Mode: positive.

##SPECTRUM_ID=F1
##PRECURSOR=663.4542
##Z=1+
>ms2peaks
221.1396 / 7
327.0804 / 13
383.1393 / 26 "C22H24O4P+"
421.2687 / 8
439.2012 / 70 "C26H32O4P+"
440.2068 / 25
477.3928 / 10
495.2641 / 78 "C30H40O4P+"
496.2673 / 40
551.3244 / 20 "C34H48O4P+"
552.3364 / 10 "C34H49O4P+•"
607.3889 / 32 "C38H56O4P+ loss of C4H8"
608.3945 / 14
663.4553 / 100 "precursor"
END
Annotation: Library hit: Tris(2,4-di-tert-butylphenyl)phosphate; C42H63O4P; [M+H]+; CC(C)(C)c1ccc(OP(=O)(Oc2ccc(C(C)(C)C)cc2C(C)(C)C)Oc2ccc(C(C)(C)C)cc2C(C)(C)C)c(C(C)(C)C)c1. Class: Organic acids and derivatives > Organic phosphoric acids and derivatives. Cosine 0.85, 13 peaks. tR 12.4 min.

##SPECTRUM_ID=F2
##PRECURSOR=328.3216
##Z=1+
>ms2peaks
95.0835 / 2
109.1011 / 3 "C8H13+"
124.0848 / 1
147.1160 / 1 "C11H15+"
265.2515 / 2 "C18H33O+ loss of C2H9NO"
267.2683 / 4 "C18H35O+ loss of C2H7NO"
279.2326 / 3
297.2781 / 3 "C19H37O2+ loss of CH5N"
310.3093 / 10 "C20H40NO+ loss of H2O"
311.2573 / 2
311.2956 / 13 "C20H39O2+ loss of NH3"
312.3018 / 5
313.3055 / 1
328.3211 / 100 "precursor"
END
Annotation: C20H42NO2+; most likely C20H41NO2 as [M+H]+. No structure assigned. Likely class: Organonitrogen compounds. tR 9.6 min.
Possible structures for C20H41NO2 [M+H]+ (probability): 0.30 NAE 18:0, CCCCCCCCCCCCCCCCCC(=O)NCCO; 0.70 not listed

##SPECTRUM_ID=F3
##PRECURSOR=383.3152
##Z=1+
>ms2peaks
107.0858 / 22 "C8H11+"
119.0862 / 23 "C9H11+"
133.1009 / 26 "C10H13+"
135.1167 / 14 "C10H15+"
136.1169 / 14
147.1169 / 15 "C11H15+"
151.1108 / 20 "C10H15O+"
161.1355 / 18
163.1465 / 20
165.1276 / 14 "C11H17O+"
245.2257 / 73
263.2361 / 100 "C18H31O+"
295.2640 / 20
383.3185 / 26 "precursor"
END
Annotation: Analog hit: Ricinoleic acid-C9:0 | CCCCCCCCC(=O)OC(CC=CCCCCCCCC(=O)O)CCCCCC | [M+H]+ | delta -56.0626 | -C4H8. 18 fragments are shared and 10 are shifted. So [M+H]+ of C23H42O4. The formula is firmer than the structure. tR 11.0 min.

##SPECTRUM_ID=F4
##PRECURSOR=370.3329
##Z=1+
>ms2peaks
132.1024 / 100 "C6H14NO2+"
133.1053 / 5
239.2370 / 6
324.3260 / 13 "C21H42NO+ loss of CH2O2"
325.3296 / 3
352.3202 / 6 "C22H42NO2+ loss of H2O"
370.3311 / 24 "precursor"
END
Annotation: C22H43NO3, [M+H]+: Leu-C16:0 or an isomer (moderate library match). CCCCCCCCCCCCCCCC(=O)NC(CC(C)C)C(=O)O Chain, branch and double-bond positions are not determined. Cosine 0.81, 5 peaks. tR 9.9 min.

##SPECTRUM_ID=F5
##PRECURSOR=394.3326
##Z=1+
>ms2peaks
95.0855 / 4
105.0687 / 3
109.1004 / 4 "C8H13+"
132.1022 / 100 "C6H14NO2+"
133.1035 / 9
149.1314 / 3
189.1611 / 3
245.2273 / 11 "C18H29+"
263.2365 / 11 "C18H31O+"
264.2399 / 3
348.3262 / 31 "C23H42NO+ loss of CH2O2"
349.3295 / 8
376.3183 / 5 "C24H42NO2+ loss of H2O"
394.3315 / 39 "precursor"
END
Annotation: The ion is C24H44NO3+. Likely class: Carboxylic acids and derivatives. tR 9.4 min.

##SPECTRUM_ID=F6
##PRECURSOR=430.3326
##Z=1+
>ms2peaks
103.0539 / 7 "C8H7+"
120.0814 / 75 "C8H10N+"
121.0837 / 7
131.0493 / 3
149.0593 / 4
166.0868 / 100 "C9H12NO2+"
167.0889 / 9
265.2527 / 2
384.3267 / 4
413.3262 / 2
430.3318 / 13 "precursor"
END
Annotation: The ion is C27H44NO3+. Likely class: Carboxylic acids and derivatives. tR 10.0 min.

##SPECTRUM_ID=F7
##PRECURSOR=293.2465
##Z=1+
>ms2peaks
109.1000 / 24
133.1037 / 19
135.1142 / 26
137.1313 / 16
147.1156 / 22 "C11H15+"
149.1320 / 16 "C11H17+"
151.1466 / 14
152.1160 / 14
161.1326 / 34 "C12H17+"
163.1492 / 17
179.1810 / 16
221.2268 / 13 "C16H29+ loss of C3H4O2"
245.2267 / 77 "C18H29+ loss of CH4O2"
263.2367 / 100 "C18H31O+ loss of CH2O"
END
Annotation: The ion is C19H33O2+. tR 14.3 min.

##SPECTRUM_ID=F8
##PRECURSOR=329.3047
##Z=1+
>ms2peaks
107.0853 / 11 "C8H11+"
109.1010 / 11 "C8H13+"
121.1000 / 18 "C9H13+"
125.0954 / 9 "C8H13O+"
135.1158 / 26 "C10H15+"
149.1313 / 23 "C11H17+"
163.1481 / 17 "C12H19+"
177.1622 / 10
247.2424 / 83 "C18H31+ loss of C2H10O3"
248.2442 / 13
265.2517 / 100 "C18H33O+ loss of C2H8O2"
266.2541 / 13
311.2949 / 88 "C20H39O2+ loss of H2O"
312.2971 / 18
END
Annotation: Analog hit: Methyl 12-hydroxyoctadecanoate | CCCCCCC(O)CCCCCCCCCCC(=O)OC | [M+H]+ | delta +14.0157 | +CH2. 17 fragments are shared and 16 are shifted. So [M+H]+ of C20H40O3. Probably one more CH2 (methylated form or homolog); the site is not known. The formula is firmer than the structure. tR 10.0 min.

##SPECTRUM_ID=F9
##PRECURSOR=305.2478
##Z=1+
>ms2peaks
105.0696 / 9 "C8H9+"
107.0853 / 8 "C8H11+"
121.1003 / 8 "C9H13+"
135.1166 / 10 "C10H15+"
161.0967 / 7 "C11H13O+"
161.1327 / 7 "C12H17+"
179.1065 / 7 "C11H15O2+"
193.1204 / 11
207.1370 / 9 "C13H19O2+ loss of C7H14"
221.1525 / 12 "C14H21O2+ loss of C6H12"
235.1687 / 7 "C15H23O2+ loss of C5H10"
269.2251 / 8 "C20H29+ loss of 2 H2O"
287.2365 / 18 "C20H31O+ loss of H2O"
305.2477 / 100 "precursor"
END
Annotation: The ion is C20H33O2+. Likely class: Fatty Acyls. tR 9.3 min.

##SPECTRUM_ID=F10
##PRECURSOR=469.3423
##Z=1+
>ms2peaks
130.0716 / 7
132.0813 / 8 "C9H10N+"
144.0804 / 7 "C10H10N+"
146.0594 / 50 "C9H8NO+"
159.0908 / 54 "C10H11N2+"
160.0942 / 10
188.0704 / 100 "C11H10NO2+"
189.0754 / 14
205.0970 / 55 "C11H13N2O2+"
206.1017 / 12
423.3383 / 7 "C28H43N2O+ loss of CH2O2"
424.3386 / 6
467.3299 / 39
469.3410 / 27 "precursor"
END
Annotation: C29H45N2O3+; most likely C29H44N2O3 as [M+H]+. No structure assigned. Likely class: Carboxylic acids and derivatives. tR 9.7 min.

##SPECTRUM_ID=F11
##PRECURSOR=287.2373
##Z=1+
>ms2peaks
105.0704 / 9 "C8H9+"
117.0682 / 11
119.0844 / 9 "C9H11+"
129.0695 / 11 "C10H9+"
131.0854 / 26 "C10H11+"
142.0776 / 10 "C11H10+•"
145.1026 / 11
157.1002 / 16 "C12H13+"
161.0946 / 10
175.1107 / 9 "C12H15O+"
243.2076 / 14
269.2267 / 19 "C20H29+ loss of H2O"
270.2289 / 13
287.2370 / 100 "precursor"
END
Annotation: The ion is C20H31O+. tR 9.4 min.

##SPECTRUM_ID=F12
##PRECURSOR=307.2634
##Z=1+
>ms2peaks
95.0850 / 15 "C7H11+"
109.1001 / 16 "C8H13+"
123.1169 / 17 "C9H15+"
131.0845 / 10 "C10H11+"
133.0995 / 13
135.1163 / 16 "C10H15+"
151.1474 / 18 "C11H19+"
165.1636 / 11 "C12H21+"
173.1320 / 13
195.1386 / 10 "C12H19O2+"
209.1535 / 16 "C13H21O2+ loss of C7H14"
223.1671 / 10
289.2527 / 11 "C20H33O+ loss of H2O"
307.2632 / 100 "precursor"
END
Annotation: The ion is C20H35O2+. tR 9.8 min.

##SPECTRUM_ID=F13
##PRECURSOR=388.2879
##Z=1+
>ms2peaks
102.0547 / 9 "C4H8NO2+"
104.0524 / 23 "C4H10NS+"
120.0806 / 10
132.1006 / 7
133.0315 / 22 "C5H9O2S+"
150.0584 / 100 "C5H12NO2S+"
151.0638 / 8
152.0545 / 7
166.0875 / 6
239.2330 / 6
340.2849 / 20 "C20H38NO3+ loss of CH4S"
341.2856 / 5
342.2838 / 14
388.2874 / 23 "precursor"
END
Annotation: Formula C21H41NO3S, ion [M+H]+. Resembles Met-C16:0 (CCCCCCCCCCCCCCCC(=O)NC(CCSC)C(=O)O) but not peak for peak; possibly an isomer. Branching and double-bond position are not determined by this spectrum. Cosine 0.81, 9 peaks. tR 9.4 min.

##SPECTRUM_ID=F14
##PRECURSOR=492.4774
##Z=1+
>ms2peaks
236.2357 / 100 "C16H30N+"
237.2422 / 37
254.2450 / 17
264.2678 / 37 "C18H34N+"
265.2719 / 18
270.3091 / 19
474.4633 / 22 "C32H60NO+ loss of H2O"
492.4763 / 93 "precursor"
END
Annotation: ceramide; Cer 32:1;O2; C32H63NO3; [M+H-H2O]+. tR 12.7 min.

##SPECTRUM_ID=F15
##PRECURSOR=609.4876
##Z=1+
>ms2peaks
107.0869 / 14
119.0846 / 11 "C9H11+"
121.1002 / 22 "C9H13+"
135.1164 / 12 "C10H15+"
147.1152 / 11
161.1316 / 12 "C12H17+"
163.1506 / 14
193.1208 / 10
207.1369 / 11 "C13H19O2+"
221.1539 / 20 "C14H21O2+"
287.2357 / 12 "C20H31O+"
305.2476 / 100 "C20H33O2+"
306.2500 / 20
609.4866 / 45 "precursor"
END
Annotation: The ion is C40H65O4+. Likely class: Fatty Acyls. tR 9.4 min.

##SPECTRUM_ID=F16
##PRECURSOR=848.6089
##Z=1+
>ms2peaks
238.2519 / 12 "C16H32N+"
250.2531 / 100 "C17H32N+"
251.2554 / 17
264.2668 / 22 "C18H34N+"
268.2644 / 21 "C17H34NO+"
283.2676 / 5
506.4933 / 34 "C33H64NO2+"
507.4952 / 19
508.4947 / 6
524.5045 / 11 "C33H66NO3+"
525.5087 / 7
830.5996 / 15 "C45H84NO12+ loss of H2O"
831.6047 / 8
848.6055 / 7 "precursor"
END
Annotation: C45H86NO13+; most likely C45H85NO13 as [M+H]+. No structure assigned. Likely class: Sphingolipids. tR 11.2 min.

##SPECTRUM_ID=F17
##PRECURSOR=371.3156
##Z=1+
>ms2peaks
121.1008 / 10 "C9H13+"
135.1177 / 9
139.1118 / 6 "C9H15O+"
149.1323 / 7 "C11H17+"
157.1214 / 6 "C9H17O2+"
163.1475 / 6 "C12H19+"
185.1543 / 5 "C11H21O2+"
195.1744 / 5 "C13H23O+"
247.2411 / 23
248.2440 / 6
265.2528 / 100 "C18H33O+"
266.2549 / 15
283.2627 / 21
335.2932 / 5 "C22H39O2+ loss of 2 H2O"
END
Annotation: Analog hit: FA 18:1 | [M+H]+ | delta +88.0524 | +C4H8O2. 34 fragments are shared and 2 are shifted. So [M+H]+ of C22H42O4. The link is tentative. tR 10.3 min.

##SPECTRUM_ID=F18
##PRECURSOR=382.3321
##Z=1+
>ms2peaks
95.0845 / 5 "C7H11+"
107.0853 / 5 "C8H11+"
109.1020 / 4 "C8H13+"
118.0865 / 100 "C5H12NO2+"
119.0887 / 8
121.1008 / 5 "C9H13+"
135.1162 / 6 "C10H15+"
149.1347 / 5
247.2404 / 7 "C18H31+"
265.2523 / 11 "C18H33O+"
336.3256 / 25 "C22H42NO+ loss of CH2O2"
337.3275 / 5
364.3203 / 11 "C23H42NO2+ loss of H2O"
382.3324 / 59 "precursor"
END
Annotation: The ion is C23H44NO3+. Likely class: Carboxylic acids and derivatives. tR 9.7 min.

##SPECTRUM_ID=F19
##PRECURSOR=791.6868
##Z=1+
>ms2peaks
132.1022 / 42 "C6H14NO2+"
133.1041 / 3
350.3404 / 4
396.3496 / 100 "C27H44N2+•"
397.3517 / 34
398.3531 / 5
END
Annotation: The ion is C48H91N2O6+. Likely class: Carboxylic acids and derivatives. tR 10.1 min.

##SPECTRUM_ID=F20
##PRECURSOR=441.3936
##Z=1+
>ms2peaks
121.1002 / 10 "C9H13+"
135.1173 / 10 "C10H15+"
145.1216 / 11 "C8H17O2+"
149.1320 / 12 "C11H17+"
163.1472 / 8 "C12H19+"
167.1405 / 6
247.2419 / 30
248.2482 / 11
265.2521 / 62 "C18H33O+"
266.2546 / 11
297.2791 / 100 "C19H37O2+"
298.2812 / 26
299.2877 / 7
438.5035 / 6
END
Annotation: C27H53O4+; most likely C27H52O4 as [M+H]+. No structure assigned. Likely class: Fatty Acyls. tR 12.8 min.

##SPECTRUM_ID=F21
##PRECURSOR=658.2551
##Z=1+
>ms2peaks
117.0923 / 5
126.0556 / 5 "C6H8NO2+"
138.0550 / 38 "C7H8NO2+"
144.0657 / 8 "C6H10NO3+"
168.0655 / 16 "C8H10NO3+"
186.0772 / 18
204.0858 / 100 "C8H14NO5+"
205.0907 / 10
301.1333 / 8
350.1422 / 15 "C14H24NO9+"
352.0737 / 8
357.2048 / 7 "C22H29O4+"
512.1911 / 19
658.2545 / 12 "precursor"
END
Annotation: The ion is C26H44NO18+. Likely class: Organooxygen compounds. tR 10.1 min.

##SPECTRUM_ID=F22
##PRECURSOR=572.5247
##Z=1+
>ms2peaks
209.0525 / 9
252.2691 / 10 "C17H34N+"
264.2684 / 20 "C18H34N+"
265.2626 / 11
270.2789 / 10 "C17H36NO+"
271.2798 / 7
272.2578 / 6 "C16H34NO2+"
282.2787 / 56 "C18H36NO+"
283.2823 / 13
300.2889 / 13 "C18H38NO2+"
536.4995 / 16
554.5126 / 71 "C34H68NO4+ loss of H2O"
555.5182 / 34
572.5240 / 100 "precursor"
END
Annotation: C34H70NO5+; most likely C34H69NO5 as [M+H]+. No structure assigned. tR 12.5 min.

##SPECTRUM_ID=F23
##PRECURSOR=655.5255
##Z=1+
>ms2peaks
106.0508 / 15
145.0585 / 55
163.0732 / 20
233.2277 / 25
251.2374 / 16 "C17H31O+"
280.2649 / 43
308.2574 / 100 "C19H34NO2+"
309.2617 / 29
326.2679 / 22 "C19H36NO3+"
330.2649 / 22 "C18H36NO4+"
413.3027 / 29 "C22H41N2O5+"
414.3081 / 18
637.5145 / 39 "C37H69N2O6+ loss of H2O"
655.5286 / 15 "precursor"
END
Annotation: C37H71N2O7+; most likely C37H70N2O7 as [M+H]+. No structure assigned. Likely class: Carboxylic acids and derivatives. tR 12.7 min.
Possible structures for C37H70N2O7 [M+H]+ (probability): 0.49 CC(C)CCCCCCCCCCCC(=O)OC(CCCCCCCCCCCC(C)C)CC(=O)NCC(=O)NC(CO)C(=O)O; 0.05 NAGlySer 15:0/17:0, CCCCCCCCCCCCCCC(=O)OC(CCCCCCCC)CCCCCCCC(=O)NCC(=O)NC(CO)C(=O)O; 0.46 not listed

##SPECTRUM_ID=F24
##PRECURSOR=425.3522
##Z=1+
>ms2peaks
103.0532 / 2
117.0711 / 4
135.1197 / 2
143.0715 / 5
144.0809 / 100 "C10H10N+"
145.0851 / 13
151.0746 / 3
161.1056 / 8
162.1088 / 3
200.2050 / 2
335.2384 / 2
408.3243 / 3 "C28H42NO+ loss of NH3"
410.4004 / 2
425.3522 / 27 "precursor"
END
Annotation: C28H44N2O, seen as [M+H]+: FA 18:1 amide of tryptamine. Belongs to N-acyl amide. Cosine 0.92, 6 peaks. tR 10.5 min.

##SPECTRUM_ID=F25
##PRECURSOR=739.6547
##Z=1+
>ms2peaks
132.1021 / 36 "C6H14NO2+"
133.1049 / 4
306.2793 / 3
324.3260 / 3
335.2567 / 3
352.3225 / 2
370.3325 / 100 "C22H44NO3+"
371.3351 / 26
372.3365 / 4
END
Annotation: The ion is C44H87N2O6+. Likely class: Carboxylic acids and derivatives. tR 9.9 min.

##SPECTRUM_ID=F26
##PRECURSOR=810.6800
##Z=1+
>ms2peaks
117.0910 / 7 "C6H13O2+"
175.1310 / 5
184.0724 / 12
186.1209 / 8
252.2685 / 22 "C17H34N+"
264.2681 / 100 "C18H34N+"
265.2714 / 19
266.2756 / 6
282.2780 / 22 "C18H36NO+"
612.6121 / 6
630.6168 / 26 "C42H80NO2+"
631.6227 / 16
792.6699 / 33 "C48H90NO7+ loss of H2O"
793.6695 / 18
END
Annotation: hexosylceramide; HexCer 18:1;O2/24:1; C48H91NO8; [M+H]+. tR 11.6 min.

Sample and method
Sample origin: Homo sapiens
Acquired on: maXis
Study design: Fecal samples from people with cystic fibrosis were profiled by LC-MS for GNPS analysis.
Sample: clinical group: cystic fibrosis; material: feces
Project: CF Fecal study
Keywords: cystic fibrosis, fecal
